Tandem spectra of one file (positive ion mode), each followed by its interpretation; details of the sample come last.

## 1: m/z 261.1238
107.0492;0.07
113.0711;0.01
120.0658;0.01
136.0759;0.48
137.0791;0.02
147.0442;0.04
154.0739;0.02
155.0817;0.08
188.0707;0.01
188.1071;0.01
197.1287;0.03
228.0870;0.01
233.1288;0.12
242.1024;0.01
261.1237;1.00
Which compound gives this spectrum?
Tentative: cyclo(tyrosyl-prolyl) (C14H16N2O3, [M+H]+), O=C1C(Cc2ccc(O)cc2)N=C(O)C2CCCN12, or a close isomer. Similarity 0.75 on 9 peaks. Retention 1.5 min.
Assigned peaks: 107.0492 C7H7O+; 113.0711 C5H9N2O+; 136.0759 C8H10NO+; 147.0442 C9H7O2+; 155.0817 C7H11N2O2+; 188.1071 C12H14NO+ loss of C2H3NO2; 233.1288 C13H17N2O2+ loss of CO; 261.1237 C14H17N2O3+ (precursor)

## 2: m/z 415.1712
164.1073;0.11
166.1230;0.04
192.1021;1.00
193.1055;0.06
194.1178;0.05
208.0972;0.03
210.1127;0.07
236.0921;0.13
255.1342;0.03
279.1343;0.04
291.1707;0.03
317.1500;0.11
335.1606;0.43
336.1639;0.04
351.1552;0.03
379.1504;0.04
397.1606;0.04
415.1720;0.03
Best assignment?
C18H27N2O9+; most likely C18H26N2O9 as [M+H]+. No structure assigned. Retention 1.6 min.
Assigned peaks: 164.1073 C10H14NO+; 192.1021 C11H14NO2+; 194.1178 C11H16NO2+; 210.1127 C11H16NO3+; 236.0921 C12H14NO4+; 279.1343 C14H19N2O4+; 317.1500 C17H21N2O4+ loss of CH6O5; 335.1606 C17H23N2O5+ loss of CH4O4; 379.1504 C18H23N2O7+ loss of 2 H2O; 397.1606 C18H25N2O8+ loss of H2O; 415.1720 C18H27N2O9+ (precursor)

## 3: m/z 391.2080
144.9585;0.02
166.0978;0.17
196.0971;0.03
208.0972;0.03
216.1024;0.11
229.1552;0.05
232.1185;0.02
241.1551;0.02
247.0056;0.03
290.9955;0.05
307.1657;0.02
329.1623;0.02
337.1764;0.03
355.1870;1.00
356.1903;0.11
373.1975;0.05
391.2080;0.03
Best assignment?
C17H31N2O8+; most likely C17H30N2O8 as [M+H]+. No structure assigned. Likely class: Carboxylic acids and derivatives. Retention 1.7 min.
Assigned peaks: 229.1552 C11H21N2O3+; 355.1870 C17H27N2O6+ loss of 2 H2O; 373.1975 C17H29N2O7+ loss of H2O; 391.2080 C17H31N2O8+ (precursor)
Candidates for C17H30N2O8 [M+H]+, with the chance of each: CC(C)CC(NC(=O)C1CCCN1CC(=O)C(O)C(O)C(O)CO)C(=O)O (in silico), p=11%; CCC(C)C(NC(=O)C1CCCN1CC(=O)C(O)C(O)C(O)CO)C(=O)O (in silico), p=3%; not listed, p=86%

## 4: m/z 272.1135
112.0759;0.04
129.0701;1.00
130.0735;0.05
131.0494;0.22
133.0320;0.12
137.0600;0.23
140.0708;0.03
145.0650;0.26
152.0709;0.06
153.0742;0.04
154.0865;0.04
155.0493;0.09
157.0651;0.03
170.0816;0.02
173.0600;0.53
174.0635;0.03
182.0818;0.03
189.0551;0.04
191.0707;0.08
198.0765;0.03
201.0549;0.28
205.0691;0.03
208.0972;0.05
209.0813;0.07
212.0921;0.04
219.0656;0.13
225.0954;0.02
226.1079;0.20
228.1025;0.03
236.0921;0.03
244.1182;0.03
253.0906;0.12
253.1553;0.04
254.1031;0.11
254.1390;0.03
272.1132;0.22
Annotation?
The ion is C12H18NO6+. Retention 1.8 min.
Assigned peaks: 129.0701 C10H9+; 131.0494 C9H7O+; 137.0600 C8H9O2+; 145.0650 C10H9O+; 152.0709 C8H10NO2+; 154.0865 C8H12NO2+; 155.0493 C11H7O+; 173.0600 C11H9O2+ loss of CH9NO4; 191.0707 C11H11O3+ loss of CH7NO3; 201.0549 C12H9O3+ loss of H9NO3; 208.0972 C11H14NO3+ loss of CH2O2 + H2O; 209.0813 C11H13O4+ loss of CH5NO2; 212.0921 C10H14NO4+ loss of C2H4O2; 219.0656 C12H11O4+ loss of 2 H2O + NH3; 226.1079 C11H16NO4+ loss of CH2O2; 254.1031 C12H16NO5+ loss of H2O; 272.1132 C12H18NO6+ (precursor)

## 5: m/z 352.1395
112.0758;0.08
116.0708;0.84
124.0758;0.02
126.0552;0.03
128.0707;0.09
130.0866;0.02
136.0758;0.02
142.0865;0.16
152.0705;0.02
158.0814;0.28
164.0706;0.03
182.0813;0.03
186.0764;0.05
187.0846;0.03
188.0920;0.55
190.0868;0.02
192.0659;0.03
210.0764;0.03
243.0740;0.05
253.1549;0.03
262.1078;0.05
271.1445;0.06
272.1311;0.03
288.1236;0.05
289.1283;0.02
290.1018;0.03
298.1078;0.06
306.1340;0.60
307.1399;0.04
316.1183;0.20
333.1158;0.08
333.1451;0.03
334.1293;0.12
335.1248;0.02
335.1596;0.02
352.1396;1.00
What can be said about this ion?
C17H22NO7+; most likely C17H21NO7 as [M+H]+. No structure assigned. Retention 1.8 min.
Assigned peaks: 112.0758 C6H10NO+; 116.0708 C5H10NO2+; 128.0707 C6H10NO2+; 142.0865 C7H12NO2+; 158.0814 C7H12NO3+; 182.0813 C9H12NO3+; 186.0764 C8H12NO4+; 188.0920 C8H14NO4+; 262.1078 C14H16NO4+ loss of C3H6O3; 288.1236 C16H18NO4+ loss of CH2O2 + H2O; 298.1078 C17H16NO4+ loss of 3 H2O; 306.1340 C16H20NO5+ loss of CH2O2; 316.1183 C17H18NO5+ loss of 2 H2O; 334.1293 C17H20NO6+ loss of H2O; 352.1396 C17H22NO7+ (precursor)

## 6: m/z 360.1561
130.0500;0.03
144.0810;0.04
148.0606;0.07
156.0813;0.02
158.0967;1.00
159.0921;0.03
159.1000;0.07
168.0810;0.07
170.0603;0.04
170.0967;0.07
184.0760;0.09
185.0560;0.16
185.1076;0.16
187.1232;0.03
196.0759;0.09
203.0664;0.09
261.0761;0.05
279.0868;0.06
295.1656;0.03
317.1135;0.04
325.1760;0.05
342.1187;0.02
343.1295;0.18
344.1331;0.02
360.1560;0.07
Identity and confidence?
C18H22N3O5+; most likely C18H21N3O5 as [M+H]+. No structure assigned. Retention 1.9 min.
Assigned peaks: 148.0606 C5H10NO4+; 158.0967 C11H12N+; 168.0810 C12H10N+; 170.0967 C12H12N+; 184.0760 C12H10NO+; 185.0560 C7H9N2O4+; 185.1076 C12H13N2+; 196.0759 C13H10NO+; 203.0664 C7H11N2O5+; 261.0761 C14H13O5+ loss of C4H9N3; 317.1135 C16H17N2O5+ loss of C2H5N; 343.1295 C18H19N2O5+ loss of NH3; 360.1560 C18H22N3O5+ (precursor)
Candidates for C18H21N3O5 [M+H]+, with the chance of each: CC1NC(C(=O)NC(CCC(=O)O)C(=O)O)Cc2c1[nH]c1ccccc21 (in silico), p=14%; not listed, p=86%

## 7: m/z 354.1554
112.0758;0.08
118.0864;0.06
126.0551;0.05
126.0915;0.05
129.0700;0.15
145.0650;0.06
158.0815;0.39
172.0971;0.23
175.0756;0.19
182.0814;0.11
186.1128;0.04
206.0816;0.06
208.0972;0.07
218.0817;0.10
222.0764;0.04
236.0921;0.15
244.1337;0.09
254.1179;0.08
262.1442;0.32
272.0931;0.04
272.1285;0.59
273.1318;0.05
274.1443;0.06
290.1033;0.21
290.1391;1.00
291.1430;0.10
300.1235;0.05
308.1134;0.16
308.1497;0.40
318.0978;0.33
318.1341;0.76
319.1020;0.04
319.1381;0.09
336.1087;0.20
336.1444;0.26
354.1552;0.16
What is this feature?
C17H24NO7+; most likely C17H23NO7 as [M+H]+. No structure assigned. Retention 1.9 min.
Assigned peaks: 112.0758 C6H10NO+; 118.0864 C5H12NO2+; 126.0915 C7H12NO+; 129.0700 C10H9+; 145.0650 C10H9O+; 158.0815 C7H12NO3+; 172.0971 C8H14NO3+; 175.0756 C11H11O2+; 182.0814 C9H12NO3+; 206.0816 C11H12NO3+; 208.0972 C11H14NO3+; 218.0817 C12H12NO3+; 236.0921 C12H14NO4+; 244.1337 C15H18NO2+; 254.1179 C16H16NO2+; 262.1442 C15H20NO3+ loss of C2H4O4; 272.1285 C16H18NO3+ loss of CH6O4; 274.1443 C16H20NO3+ loss of CH4O4; 290.1033 C15H16NO5+ loss of C2H8O2; 290.1391 C16H20NO4+ loss of CH2O2 + H2O; 300.1235 C17H18NO4+ loss of 3 H2O; 308.1134 C15H18NO6+ loss of C2H6O; 308.1497 C16H22NO5+ loss of CH2O2; 318.1341 C17H20NO5+ loss of 2 H2O; 336.1444 C17H22NO6+ loss of H2O; 354.1552 C17H24NO7+ (precursor)

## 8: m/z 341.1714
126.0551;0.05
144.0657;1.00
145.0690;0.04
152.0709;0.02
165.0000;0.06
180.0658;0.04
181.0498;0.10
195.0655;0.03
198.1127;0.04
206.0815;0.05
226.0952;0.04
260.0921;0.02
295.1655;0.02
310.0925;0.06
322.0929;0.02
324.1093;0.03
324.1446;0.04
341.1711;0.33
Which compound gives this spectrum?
C16H25N2O6+; most likely C16H24N2O6 as [M+H]+. No structure assigned. Retention 1.9 min.
Assigned peaks: 144.0657 C6H10NO3+; 180.0658 C9H10NO3+; 181.0498 C9H9O4+; 198.1127 C10H16NO3+; 206.0815 C11H12NO3+; 341.1711 C16H25N2O6+ (precursor)

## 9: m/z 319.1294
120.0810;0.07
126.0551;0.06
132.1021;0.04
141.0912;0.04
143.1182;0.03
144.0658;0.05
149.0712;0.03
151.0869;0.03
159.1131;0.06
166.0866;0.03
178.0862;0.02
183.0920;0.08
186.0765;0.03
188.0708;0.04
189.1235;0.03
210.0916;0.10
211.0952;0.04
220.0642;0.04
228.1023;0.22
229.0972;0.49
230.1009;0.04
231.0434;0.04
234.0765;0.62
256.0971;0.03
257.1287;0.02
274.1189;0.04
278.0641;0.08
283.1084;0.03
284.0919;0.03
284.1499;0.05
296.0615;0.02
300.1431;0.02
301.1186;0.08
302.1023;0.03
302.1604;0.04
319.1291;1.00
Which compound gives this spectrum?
Tentative composition C16H19N2O5+. Retention 1.9 min.
Assigned peaks: 120.0810 C8H10N+; 132.1021 C6H14NO2+; 141.0912 C8H13O2+; 144.0658 C6H10NO3+; 149.0712 C8H9N2O+; 151.0869 C8H11N2O+; 166.0866 C9H12NO2+; 178.0862 C10H12NO2+; 183.0920 C12H11N2+; 186.0765 C8H12NO4+; 188.0708 C11H10NO2+; 210.0916 C14H12NO+; 228.1023 C14H14NO2+ loss of C2H5NO3; 229.0972 C13H13N2O2+ loss of C3H6O3; 234.0765 C12H12NO4+ loss of C4H7NO; 256.0971 C15H14NO3+ loss of CH5NO2; 283.1084 C16H15N2O3+ loss of 2 H2O; 284.0919 C16H14NO4+ loss of H2O + NH3; 301.1186 C16H17N2O4+ loss of H2O; 302.1023 C16H16NO5+ loss of NH3; 319.1291 C16H19N2O5+ (precursor)

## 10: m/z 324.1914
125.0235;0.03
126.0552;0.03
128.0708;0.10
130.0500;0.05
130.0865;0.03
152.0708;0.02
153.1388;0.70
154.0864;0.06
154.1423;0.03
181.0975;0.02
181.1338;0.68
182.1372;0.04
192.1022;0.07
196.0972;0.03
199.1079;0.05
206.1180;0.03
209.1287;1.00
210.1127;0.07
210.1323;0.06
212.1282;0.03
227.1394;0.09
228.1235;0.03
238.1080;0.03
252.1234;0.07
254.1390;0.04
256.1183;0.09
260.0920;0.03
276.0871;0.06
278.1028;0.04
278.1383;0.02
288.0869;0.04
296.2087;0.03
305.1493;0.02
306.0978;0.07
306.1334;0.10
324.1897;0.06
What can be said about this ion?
C16H26N3O4+; most likely C16H25N3O4 as [M+H]+. No structure assigned. Likely class: Carboxylic acids and derivatives. Retention 2.0 min.
Assigned peaks: 128.0708 C6H10NO2+; 130.0500 C5H8NO3+; 153.1388 C9H17N2+; 154.0864 C8H12NO2+; 181.1338 C10H17N2O+; 192.1022 C11H14NO2+; 199.1079 C9H15N2O3+; 209.1287 C11H17N2O2+; 210.1127 C11H16NO3+; 227.1394 C11H19N2O3+ loss of C5H7NO; 252.1234 C13H18NO4+ loss of C3H8N2; 324.1897 C16H26N3O4+ (precursor)

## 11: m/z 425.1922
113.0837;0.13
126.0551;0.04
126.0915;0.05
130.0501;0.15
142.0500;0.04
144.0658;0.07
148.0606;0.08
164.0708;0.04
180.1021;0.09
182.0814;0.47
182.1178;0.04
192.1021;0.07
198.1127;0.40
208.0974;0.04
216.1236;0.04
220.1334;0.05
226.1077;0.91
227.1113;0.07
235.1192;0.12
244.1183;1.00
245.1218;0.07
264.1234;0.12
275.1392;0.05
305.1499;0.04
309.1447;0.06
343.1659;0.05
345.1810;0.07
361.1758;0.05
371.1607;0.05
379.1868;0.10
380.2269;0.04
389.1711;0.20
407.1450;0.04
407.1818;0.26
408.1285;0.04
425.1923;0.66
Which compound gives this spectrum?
Tentative composition C20H29N2O8+. Retention 2.0 min.
Assigned peaks: 126.0915 C7H12NO+; 130.0501 C5H8NO3+; 144.0658 C6H10NO3+; 148.0606 C5H10NO4+; 180.1021 C10H14NO2+; 182.0814 C9H12NO3+; 192.1021 C11H14NO2+; 198.1127 C10H16NO3+; 208.0974 C11H14NO3+; 220.1334 C13H18NO2+; 226.1077 C11H16NO4+; 244.1183 C11H18NO5+; 264.1234 C14H18NO4+; 275.1392 C15H19N2O3+; 305.1499 C16H21N2O4+; 309.1447 C15H21N2O5+; 343.1659 C19H23N2O4+ loss of CH6O4; 345.1810 C19H25N2O4+ loss of CH4O4; 361.1758 C19H25N2O5+ loss of CH2O2 + H2O; 371.1607 C20H23N2O5+ loss of 3 H2O; 379.1868 C19H27N2O6+ loss of CH2O2; 389.1711 C20H25N2O6+ loss of 2 H2O; 407.1818 C20H27N2O7+ loss of H2O; 425.1923 C20H29N2O8+ (precursor)

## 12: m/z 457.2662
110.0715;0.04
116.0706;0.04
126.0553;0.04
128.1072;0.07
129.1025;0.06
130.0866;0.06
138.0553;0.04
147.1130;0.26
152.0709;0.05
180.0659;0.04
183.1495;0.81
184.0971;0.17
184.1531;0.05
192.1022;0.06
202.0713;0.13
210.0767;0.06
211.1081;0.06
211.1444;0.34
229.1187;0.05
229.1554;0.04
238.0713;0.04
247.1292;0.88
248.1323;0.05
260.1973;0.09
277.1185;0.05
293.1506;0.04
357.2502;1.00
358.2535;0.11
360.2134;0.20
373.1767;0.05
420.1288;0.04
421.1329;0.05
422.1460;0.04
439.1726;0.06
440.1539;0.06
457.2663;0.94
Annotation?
C21H37N4O7+; most likely C21H36N4O7 as [M+H]+. No structure assigned. Retention 2.0 min.
Assigned peaks: 110.0715 C5H8N3+; 116.0706 C5H10NO2+; 128.1072 C7H14NO+; 129.1025 C6H13N2O+; 130.0866 C6H12NO2+; 138.0553 C7H8NO2+; 147.1130 C6H15N2O2+; 152.0709 C8H10NO2+; 180.0659 C9H10NO3+; 183.1495 C10H19N2O+; 184.0971 C9H14NO3+; 192.1022 C11H14NO2+; 202.0713 C8H12NO5+; 210.0767 C10H12NO4+; 211.1081 C10H15N2O3+; 211.1444 C11H19N2O2+; 229.1187 C10H17N2O4+; 247.1292 C10H19N2O5+; 260.1973 C12H26N3O3+; 293.1506 C15H21N2O4+; 357.2502 C17H33N4O4+; 360.2134 C16H30N3O6+ loss of C5H7NO; 457.2663 C21H37N4O7+ (precursor)
Candidates for C21H36N4O7 [M+H]+, with the chance of each: CCC(C)C(NC(=O)C1CCCN1)C(=O)NC(CCCCNC(=O)CCC(=O)O)C(=O)O (in silico), p=12%; CC(C)CC(NC(=O)C1CCCN1)C(=O)NC(CCCCNC(=O)CCC(=O)O)C(=O)O (in silico), p=9%; not listed, p=79%

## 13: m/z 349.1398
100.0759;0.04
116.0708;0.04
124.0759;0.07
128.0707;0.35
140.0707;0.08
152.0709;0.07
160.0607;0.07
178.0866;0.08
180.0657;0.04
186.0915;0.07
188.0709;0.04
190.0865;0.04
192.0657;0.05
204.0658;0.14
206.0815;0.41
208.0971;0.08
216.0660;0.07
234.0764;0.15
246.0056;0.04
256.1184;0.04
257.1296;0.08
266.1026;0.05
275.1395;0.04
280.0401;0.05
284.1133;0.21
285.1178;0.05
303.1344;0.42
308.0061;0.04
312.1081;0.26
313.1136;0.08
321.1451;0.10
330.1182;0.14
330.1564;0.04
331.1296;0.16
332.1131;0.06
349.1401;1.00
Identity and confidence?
C17H21N2O6+; most likely C17H20N2O6 as [M+H]+. No structure assigned. Retention 2.0 min.
Assigned peaks: 100.0759 C5H10NO+; 116.0708 C5H10NO2+; 124.0759 C7H10NO+; 128.0707 C6H10NO2+; 140.0707 C7H10NO2+; 152.0709 C8H10NO2+; 160.0607 C6H10NO4+; 178.0866 C10H12NO2+; 180.0657 C9H10NO3+; 186.0915 C12H12NO+; 188.0709 C11H10NO2+; 190.0865 C11H12NO2+; 192.0657 C10H10NO3+; 204.0658 C11H10NO3+; 206.0815 C11H12NO3+; 208.0971 C11H14NO3+; 216.0660 C12H10NO3+; 234.0764 C12H12NO4+; 256.1184 C12H18NO5+ loss of C5H3NO; 257.1296 C15H17N2O2+ loss of C2H4O4; 266.1026 C13H16NO5+ loss of C4H5NO; 275.1395 C15H19N2O3+ loss of C2H2O3; 284.1133 C13H18NO6+ loss of C4H3N; 303.1344 C16H19N2O4+ loss of CH2O2; 321.1451 C16H21N2O5+ loss of CO; 331.1296 C17H19N2O5+ loss of H2O; 332.1131 C17H18NO6+ loss of NH3; 349.1401 C17H21N2O6+ (precursor)

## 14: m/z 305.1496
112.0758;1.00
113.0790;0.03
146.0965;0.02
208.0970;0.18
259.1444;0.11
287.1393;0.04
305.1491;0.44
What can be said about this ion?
The ion is C16H21N2O4+. Likely class: Carboxylic acids and derivatives. May be an in-source fragment. Retention 2.1 min.
Assigned peaks: 112.0758 C6H10NO+; 208.0970 C11H14NO3+ loss of C5H7NO; 259.1444 C15H19N2O2+ loss of CH2O2; 287.1393 C16H19N2O3+ loss of H2O; 305.1491 C16H21N2O4+ (precursor)

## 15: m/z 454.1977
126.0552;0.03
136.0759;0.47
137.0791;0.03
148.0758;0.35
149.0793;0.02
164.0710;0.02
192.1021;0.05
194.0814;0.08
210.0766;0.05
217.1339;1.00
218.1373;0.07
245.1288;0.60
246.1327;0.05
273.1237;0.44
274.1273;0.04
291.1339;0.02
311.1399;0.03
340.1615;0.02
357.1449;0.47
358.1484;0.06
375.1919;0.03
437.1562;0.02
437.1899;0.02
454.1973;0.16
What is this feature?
C24H28N3O6+; most likely C24H27N3O6 as [M+H]+. No structure assigned. Likely class: Carboxylic acids and derivatives. Retention 2.1 min.
Assigned peaks: 136.0759 C8H10NO+; 148.0758 C9H10NO+; 192.1021 C11H14NO2+; 194.0814 C10H12NO3+; 210.0766 C10H12NO4+; 217.1339 C13H17N2O+; 245.1288 C14H17N2O2+; 273.1237 C15H17N2O3+; 357.1449 C19H21N2O5+ loss of C5H7NO; 454.1973 C24H28N3O6+ (precursor)

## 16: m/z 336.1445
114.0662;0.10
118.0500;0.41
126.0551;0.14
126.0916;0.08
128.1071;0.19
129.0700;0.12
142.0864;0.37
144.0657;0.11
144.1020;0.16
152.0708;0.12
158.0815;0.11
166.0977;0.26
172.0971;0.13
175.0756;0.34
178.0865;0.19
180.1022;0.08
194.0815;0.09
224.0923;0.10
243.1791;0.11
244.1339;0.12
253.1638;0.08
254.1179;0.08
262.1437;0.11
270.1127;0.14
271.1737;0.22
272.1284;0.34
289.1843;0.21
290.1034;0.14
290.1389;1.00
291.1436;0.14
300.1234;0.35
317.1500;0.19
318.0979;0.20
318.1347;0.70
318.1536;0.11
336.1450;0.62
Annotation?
The ion is C17H22NO6+. Retention 2.1 min.
Assigned peaks: 118.0500 C4H8NO3+; 126.0916 C7H12NO+; 128.1071 C7H14NO+; 129.0700 C10H9+; 142.0864 C7H12NO2+; 144.0657 C6H10NO3+; 144.1020 C7H14NO2+; 152.0708 C8H10NO2+; 158.0815 C7H12NO3+; 172.0971 C8H14NO3+; 175.0756 C11H11O2+; 178.0865 C10H12NO2+; 180.1022 C10H14NO2+; 194.0815 C10H12NO3+; 224.0923 C11H14NO4+; 244.1339 C15H18NO2+ loss of C2H4O4; 254.1179 C16H16NO2+ loss of CH6O4; 262.1437 C15H20NO3+ loss of C2H2O3; 270.1127 C16H16NO3+ loss of CH6O3; 272.1284 C16H18NO3+ loss of CH2O2 + H2O; 290.1034 C15H16NO5+ loss of C2H6O; 290.1389 C16H20NO4+ loss of CH2O2; 300.1234 C17H18NO4+ loss of 2 H2O; 318.1347 C17H20NO5+ loss of H2O; 336.1450 C17H22NO6+ (precursor)

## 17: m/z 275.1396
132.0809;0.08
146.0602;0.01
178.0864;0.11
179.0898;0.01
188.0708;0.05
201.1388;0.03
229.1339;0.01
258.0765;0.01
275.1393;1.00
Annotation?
The ion is C15H19N2O3+. Retention 2.1 min.
Assigned peaks: 132.0809 C9H10N+; 146.0602 C9H8NO+; 178.0864 C10H12NO2+ loss of C5H7NO; 188.0708 C11H10NO2+ loss of C4H9NO; 201.1388 C13H17N2+ loss of C2H2O3; 229.1339 C14H17N2O+ loss of CH2O2; 275.1393 C15H19N2O3+ (precursor)

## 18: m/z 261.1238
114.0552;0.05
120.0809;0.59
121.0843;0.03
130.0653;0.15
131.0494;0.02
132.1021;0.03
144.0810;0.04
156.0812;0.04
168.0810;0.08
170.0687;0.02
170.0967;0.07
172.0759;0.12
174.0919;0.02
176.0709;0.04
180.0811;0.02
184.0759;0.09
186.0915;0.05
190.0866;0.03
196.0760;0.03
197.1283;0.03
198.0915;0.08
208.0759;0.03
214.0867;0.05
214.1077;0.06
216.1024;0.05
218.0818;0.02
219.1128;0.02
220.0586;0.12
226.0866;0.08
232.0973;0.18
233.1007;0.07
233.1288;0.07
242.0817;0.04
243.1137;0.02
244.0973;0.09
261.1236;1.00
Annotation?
The ion is C14H17N2O3+. Retention 2.3 min.
Assigned peaks: 114.0552 C5H8NO2+; 120.0809 C8H10N+; 130.0653 C9H8N+; 144.0810 C10H10N+; 156.0812 C11H10N+; 168.0810 C12H10N+ loss of C2H7NO3; 170.0967 C12H12N+ loss of C2H5NO3; 172.0759 C11H10NO+ loss of C3H7NO2; 176.0709 C10H10NO2+ loss of C4H7NO; 184.0759 C12H10NO+ loss of C2H7NO2; 186.0915 C12H12NO+ loss of C2H5NO2; 190.0866 C11H12NO2+ loss of C3H5NO; 196.0760 C13H10NO+ loss of CH7NO2; 198.0915 C13H12NO+ loss of CH5NO2; 208.0759 C14H10NO+ loss of 2 H2O + NH3; 214.0867 C13H12NO2+ loss of CH5NO; 216.1024 C13H14NO2+ loss of CH3NO; 219.1128 C12H15N2O2+ loss of C2H2O; 226.0866 C14H12NO2+ loss of H2O + NH3; 232.0973 C13H14NO3+ loss of CH3N; 233.1288 C13H17N2O2+ loss of CO; 243.1137 C14H15N2O2+ loss of H2O; 244.0973 C14H14NO3+ loss of NH3; 261.1236 C14H17N2O3+ (precursor)

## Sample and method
Organism or sample type: Herbiconiux sp. YR403
Mass spectrometer: Q Exactive
Sample: strain: Herbiconiux sp. YR403; extract: methanol-water (1:1); method: C18 reverse phase, positive mode, Q Exactive; medium: R2A; material: culture supernatant
Data set: Populus trees 153 microbial isolates
